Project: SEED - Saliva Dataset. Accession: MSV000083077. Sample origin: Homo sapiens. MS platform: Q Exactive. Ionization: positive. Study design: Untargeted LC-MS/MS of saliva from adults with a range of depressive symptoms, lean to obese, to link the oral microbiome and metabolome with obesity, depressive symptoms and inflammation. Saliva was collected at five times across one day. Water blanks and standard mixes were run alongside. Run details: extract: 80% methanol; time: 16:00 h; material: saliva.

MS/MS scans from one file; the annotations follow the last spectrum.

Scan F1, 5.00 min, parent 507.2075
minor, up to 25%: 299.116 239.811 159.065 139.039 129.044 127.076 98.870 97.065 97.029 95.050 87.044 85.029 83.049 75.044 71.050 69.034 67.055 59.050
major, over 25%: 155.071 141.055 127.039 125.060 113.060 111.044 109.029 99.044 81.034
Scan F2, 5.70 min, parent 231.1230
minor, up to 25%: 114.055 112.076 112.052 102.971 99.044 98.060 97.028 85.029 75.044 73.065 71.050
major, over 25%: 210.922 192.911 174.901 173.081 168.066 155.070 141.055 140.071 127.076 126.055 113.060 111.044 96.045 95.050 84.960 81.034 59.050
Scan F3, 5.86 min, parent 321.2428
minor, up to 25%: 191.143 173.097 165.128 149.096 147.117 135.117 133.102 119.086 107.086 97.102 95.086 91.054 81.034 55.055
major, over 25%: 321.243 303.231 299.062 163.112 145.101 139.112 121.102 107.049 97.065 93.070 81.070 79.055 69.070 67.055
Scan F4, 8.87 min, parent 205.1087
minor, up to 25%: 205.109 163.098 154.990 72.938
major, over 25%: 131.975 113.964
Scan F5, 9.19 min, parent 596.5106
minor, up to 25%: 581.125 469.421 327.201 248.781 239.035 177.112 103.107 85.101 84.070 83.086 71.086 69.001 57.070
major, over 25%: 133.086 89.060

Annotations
F1 (507.2075): Composition C22H35O13+; not identified further.
Peak assignments: 59.050 C3H7O+; 67.055 C5H7+; 69.034 C4H5O+; 71.050 C4H7O+; 75.044 C3H7O2+; 81.034 C5H5O+; 83.049 C5H7O+; 85.029 C4H5O2+; 87.044 C4H7O2+; 95.050 C6H7O+; 97.029 C5H5O2+; 97.065 C6H9O+; 99.044 C5H7O2+; 109.029 C6H5O2+; 111.044 C6H7O2+; 113.060 C6H9O2+; 125.060 C7H9O2+; 127.039 C6H7O3+; 127.076 C7H11O2+; 139.039 C7H7O3+; 141.055 C7H9O3+; 155.071 C8H11O3+; 159.065 C7H11O4+
F2 (231.1230): Composition C11H19O5+; not identified further. Another ion of the same compound would help confirm this.
Peak assignments: 59.050 C3H7O+ (C8H12O4 lost); 71.050 C4H7O+ (C7H12O4 lost); 73.065 C4H9O+ (C7H10O4 lost); 75.044 C3H7O2+ (C8H12O3 lost); 81.034 C5H5O+ (C6H14O4 lost); 85.029 C4H5O2+ (C7H14O3 lost); 95.050 C6H7O+ (C5H12O4 lost); 97.028 C5H5O2+ (C6H14O3 lost); 99.044 C5H7O2+ (C6H12O3 lost); 111.044 C6H7O2+ (C5H12O3 lost); 113.060 C6H9O2+ (C5H10O3 lost); 127.076 C7H11O2+ (C4H8O3 lost); 141.055 C7H9O3+ (C4H10O2 lost); 155.070 C8H11O3+ (C3H8O2 lost); 173.081 C8H13O4+ (C3H6O lost)
F3 (321.2428): Level 3: related to FA 18:4, with +C2H4O (+44.0262 Da). That gives C20H32O3 ([M+H]+). The formula is firmer than the structure.
Peak assignments: 55.055 C4H7+; 67.055 C5H7+; 69.070 C5H9+; 79.055 C6H7+; 81.034 C5H5O+; 81.070 C6H9+; 91.054 C7H7+; 93.070 C7H9+; 95.086 C7H11+; 97.065 C6H9O+; 97.102 C7H13+; 107.086 C8H11+; 119.086 C9H11+; 121.102 C9H13+; 133.102 C10H13+ (C10H20O3 lost); 135.117 C10H15+ (C10H18O3 lost); 139.112 C9H15O+ (C11H18O2 lost); 145.101 C11H13+ (C9H20O3 lost); 147.117 C11H15+ (C9H18O3 lost); 149.096 C10H13O+ (C10H20O2 lost); 163.112 C11H15O+ (C9H18O2 lost); 165.128 C11H17O+ (C9H16O2 lost); 191.143 C13H19O+ (C7H14O2 lost); 303.231 C20H31O2+ (H2O lost); 321.243 C20H33O3+ (precursor)
F4 (205.1087): No annotation.
F5 (596.5106): Ion C32H70NO8+, likely [M+NH4]+ of C32H66O8; structure open. Class: Organooxygen compounds.
Possible structures for C32H66O8 [M+NH4]+ (probability): CCCCCCCCCCCCCCCCCCOCCOCCOCCOCCOCCOCCOCCO (51%); not listed (49%)
Peak assignments: 57.070 C4H9+; 71.086 C5H11+; 83.086 C6H11+; 85.101 C6H13+; 327.201 C14H31O8+
